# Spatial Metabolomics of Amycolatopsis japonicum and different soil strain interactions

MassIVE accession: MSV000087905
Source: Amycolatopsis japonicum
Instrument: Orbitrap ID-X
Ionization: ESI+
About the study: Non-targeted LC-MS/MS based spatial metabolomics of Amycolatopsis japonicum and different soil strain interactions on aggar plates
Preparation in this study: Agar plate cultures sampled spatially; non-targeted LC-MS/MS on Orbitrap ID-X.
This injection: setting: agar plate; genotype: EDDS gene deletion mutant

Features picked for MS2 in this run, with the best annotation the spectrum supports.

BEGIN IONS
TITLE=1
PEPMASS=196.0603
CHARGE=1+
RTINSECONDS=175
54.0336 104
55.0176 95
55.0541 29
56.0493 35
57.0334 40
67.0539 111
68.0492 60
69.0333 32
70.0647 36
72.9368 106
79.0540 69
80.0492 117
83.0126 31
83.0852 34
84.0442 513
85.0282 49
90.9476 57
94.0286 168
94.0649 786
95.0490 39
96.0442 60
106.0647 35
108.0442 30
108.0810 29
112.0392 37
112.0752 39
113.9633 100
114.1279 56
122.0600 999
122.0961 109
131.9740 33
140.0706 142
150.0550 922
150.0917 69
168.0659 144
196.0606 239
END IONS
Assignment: Composition C9H10NO4+; not identified further.
Peak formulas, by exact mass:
  196.0606 = C9H10NO4+ precursor
  168.0659 = C8H10NO3+
  150.0550 = C8H8NO2+
  140.0706 = C7H10NO2+
  122.0600 = C7H8NO+
  96.0442 = C5H6NO+
  94.0649 = C6H8N+
  94.0286 = C5H4NO+
  85.0282 = C4H5O2+
  84.0442 = C4H6NO+
  80.0492 = C5H6N+
  79.0540 = C6H7+
  68.0492 = C4H6N+
  67.0539 = C5H7+
  57.0334 = C3H5O+
  55.0176 = C3H3O+
  54.0336 = C3H4N+

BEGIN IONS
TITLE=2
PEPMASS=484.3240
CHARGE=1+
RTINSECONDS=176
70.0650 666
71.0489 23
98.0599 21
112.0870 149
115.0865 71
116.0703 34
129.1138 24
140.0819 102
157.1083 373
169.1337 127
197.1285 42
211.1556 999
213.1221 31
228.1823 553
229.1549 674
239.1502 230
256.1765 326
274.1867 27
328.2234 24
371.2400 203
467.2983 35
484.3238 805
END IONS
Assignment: Ion C22H42N7O5+, likely [M+H]+ of C22H41N7O5; structure open.
Peak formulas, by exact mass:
  484.3238 = C22H42N7O5+ precursor
  371.2400 = C16H31N6O4+
  256.1765 = C11H22N5O2+
  239.1502 = C11H19N4O2+
  229.1549 = C11H21N2O3+
  228.1823 = C10H22N5O+
  211.1556 = C10H19N4O+
  197.1285 = C10H17N2O2+
  169.1337 = C9H17N2O+
  157.1083 = C6H13N4O+
  140.0819 = C6H10N3O+
  115.0865 = C5H11N2O+
  112.0870 = C5H10N3+
  70.0650 = C4H8N+
Candidates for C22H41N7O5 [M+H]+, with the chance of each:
  0.08 CCC(C)C(NC(=O)C1CCCN1C(=O)C(NC(=O)C(N)CCCNC(=N)N)C(C)C)C(=O)O (in silico)
  0.07 CC(C)CC(NC(=O)C1CCCN1C(=O)C(NC(=O)C(N)CCCNC(=N)N)C(C)C)C(=O)O (in silico)
  0.85 none of these

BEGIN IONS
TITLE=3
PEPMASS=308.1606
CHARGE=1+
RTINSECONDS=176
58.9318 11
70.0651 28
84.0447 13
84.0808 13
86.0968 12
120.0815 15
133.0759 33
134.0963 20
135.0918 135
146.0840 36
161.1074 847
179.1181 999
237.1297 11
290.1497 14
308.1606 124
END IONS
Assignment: Tentative composition C15H22N3O4+.
Peak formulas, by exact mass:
  308.1606 = C15H22N3O4+ precursor
  179.1181 = C10H15N2O+
  161.1074 = C10H13N2+
  135.0918 = C8H11N2+

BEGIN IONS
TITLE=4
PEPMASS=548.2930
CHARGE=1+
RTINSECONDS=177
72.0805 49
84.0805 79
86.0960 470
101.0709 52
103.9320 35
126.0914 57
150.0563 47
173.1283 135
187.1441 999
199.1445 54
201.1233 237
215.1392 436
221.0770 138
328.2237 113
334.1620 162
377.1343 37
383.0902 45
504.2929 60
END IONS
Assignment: Ion C23H42N5O10+, likely [M+H]+ of C23H41N5O10; structure open. Likely class: Carboxylic acids and derivatives.
Peak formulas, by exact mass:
  221.0770 = C7H13N2O6+
  215.1392 = C10H19N2O3+
  201.1233 = C9H17N2O3+
  199.1445 = C10H19N2O2+
  187.1441 = C9H19N2O2+
  173.1283 = C8H17N2O2+
  126.0914 = C7H12NO+
  101.0709 = C4H9N2O+
  86.0960 = C5H12N+
  84.0805 = C5H10N+
  72.0805 = C4H10N+

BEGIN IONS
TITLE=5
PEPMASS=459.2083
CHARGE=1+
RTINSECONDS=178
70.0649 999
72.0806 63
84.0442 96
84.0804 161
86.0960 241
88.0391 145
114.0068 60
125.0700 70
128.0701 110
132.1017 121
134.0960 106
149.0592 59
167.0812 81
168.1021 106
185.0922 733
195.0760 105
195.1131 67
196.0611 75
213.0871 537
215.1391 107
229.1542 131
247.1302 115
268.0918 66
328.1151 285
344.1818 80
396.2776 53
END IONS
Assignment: Ion C19H31N4O9+, likely [M+H]+ of C19H30N4O9; structure open.
Peak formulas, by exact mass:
  344.1818 = C15H26N3O6+
  268.0918 = C11H14N3O5+
  247.1302 = C13H17N3O2+•
  229.1542 = C11H21N2O3+
  215.1391 = C10H19N2O3+
  213.0871 = C9H13N2O4+
  196.0611 = C9H10NO4+
  195.1131 = C10H15N2O2+
  195.0760 = C9H11N2O3+
  185.0922 = C8H13N2O3+
  168.1021 = C9H14NO2+
  167.0812 = C8H11N2O2+
  149.0592 = C9H9O2+
  134.0960 = C9H12N+
  132.1017 = C6H14NO2+
  128.0701 = C6H10NO2+
  125.0700 = C6H9N2O+
  88.0391 = C3H6NO2+
  86.0960 = C5H12N+
  84.0804 = C5H10N+
  84.0442 = C4H6NO+
  72.0806 = C4H10N+
  70.0649 = C4H8N+

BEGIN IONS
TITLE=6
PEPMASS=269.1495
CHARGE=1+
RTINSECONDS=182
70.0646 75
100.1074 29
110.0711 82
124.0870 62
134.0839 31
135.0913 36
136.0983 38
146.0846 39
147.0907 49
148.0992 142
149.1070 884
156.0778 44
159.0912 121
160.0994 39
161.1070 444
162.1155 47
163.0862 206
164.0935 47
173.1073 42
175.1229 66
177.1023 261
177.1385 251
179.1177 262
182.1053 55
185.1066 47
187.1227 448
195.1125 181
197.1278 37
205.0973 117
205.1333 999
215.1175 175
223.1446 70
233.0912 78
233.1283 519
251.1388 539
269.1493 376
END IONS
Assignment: Ion C13H21N2O4+, likely [M+H]+ of C13H20N2O4; structure open.
Peak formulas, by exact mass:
  269.1493 = C13H21N2O4+ precursor
  251.1388 = C13H19N2O3+
  233.1283 = C13H17N2O2+
  223.1446 = C12H19N2O2+
  215.1175 = C13H15N2O+
  205.1333 = C12H17N2O+
  205.0973 = C11H13N2O2+
  195.1125 = C10H15N2O2+
  187.1227 = C12H15N2+
  185.1066 = C12H13N2+
  179.1177 = C10H15N2O+
  177.1385 = C11H17N2+
  177.1023 = C10H13N2O+
  175.1229 = C11H15N2+
  173.1073 = C11H13N2+
  163.0862 = C9H11N2O+
  161.1070 = C10H13N2+
  159.0912 = C10H11N2+
  149.1070 = C9H13N2+
  148.0992 = C9H12N2+•
  147.0907 = C9H11N2+
  70.0646 = C4H8N+

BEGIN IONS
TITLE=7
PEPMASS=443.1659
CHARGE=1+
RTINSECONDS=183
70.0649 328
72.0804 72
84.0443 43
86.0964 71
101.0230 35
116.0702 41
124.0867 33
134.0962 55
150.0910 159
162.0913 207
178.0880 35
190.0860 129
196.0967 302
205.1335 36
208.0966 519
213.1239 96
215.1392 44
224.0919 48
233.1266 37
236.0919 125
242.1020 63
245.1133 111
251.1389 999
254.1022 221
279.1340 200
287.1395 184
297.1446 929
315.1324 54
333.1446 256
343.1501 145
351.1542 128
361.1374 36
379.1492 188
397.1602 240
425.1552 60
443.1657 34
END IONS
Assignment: Tentative composition C19H27N2O10+.
Peak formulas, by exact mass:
  443.1657 = C19H27N2O10+ precursor
  425.1552 = C19H25N2O9+
  397.1602 = C18H25N2O8+
  379.1492 = C18H23N2O7+
  351.1542 = C17H23N2O6+
  343.1501 = C15H23N2O7+
  333.1446 = C17H21N2O5+
  315.1324 = C17H19N2O4+
  297.1446 = C14H21N2O5+
  287.1395 = C16H19N2O3+
  279.1340 = C14H19N2O4+
  254.1022 = C12H16NO5+
  251.1389 = C13H19N2O3+
  245.1133 = C10H17N2O5+
  242.1020 = C11H16NO5+
  236.0919 = C12H14NO4+
  224.0919 = C11H14NO4+
  215.1392 = C10H19N2O3+
  213.1239 = C10H17N2O3+
  208.0966 = C11H14NO3+
  196.0967 = C10H14NO3+
  190.0860 = C11H12NO2+
  162.0913 = C10H12NO+
  150.0910 = C9H12NO+
  134.0962 = C9H12N+
  116.0702 = C5H10NO2+
  86.0964 = C5H12N+
  84.0443 = C4H6NO+
  72.0804 = C4H10N+
  70.0649 = C4H8N+

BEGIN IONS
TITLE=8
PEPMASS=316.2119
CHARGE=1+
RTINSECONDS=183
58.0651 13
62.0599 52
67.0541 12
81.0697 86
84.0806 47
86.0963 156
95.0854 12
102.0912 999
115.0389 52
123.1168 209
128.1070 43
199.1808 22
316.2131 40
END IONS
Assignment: Ion C16H30NO5+, likely [M+H]+ of C16H29NO5; structure open. Likely class: Fatty Acyls.
Peak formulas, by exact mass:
  316.2131 = C16H30NO5+ precursor
  128.1070 = C7H14NO+
  123.1168 = C9H15+
  115.0389 = C5H7O3+
  102.0912 = C5H12NO+
  86.0963 = C5H12N+
  84.0806 = C5H10N+
  81.0697 = C6H9+
  62.0599 = C2H8NO+
Candidates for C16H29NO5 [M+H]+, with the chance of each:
  0.10 COC(=O)CCC(=O)OCCN1C(C)(C)CC(O)CC1(C)C
  0.04 CC1(C)CC(OC(=O)CCCC(=O)O)CC(C)(C)N1CCO (in silico)
  0.04 COC(=O)CCC(=O)OC1CC(C)(C)N(CCO)C(C)(C)C1 (in silico)
  0.82 none of these
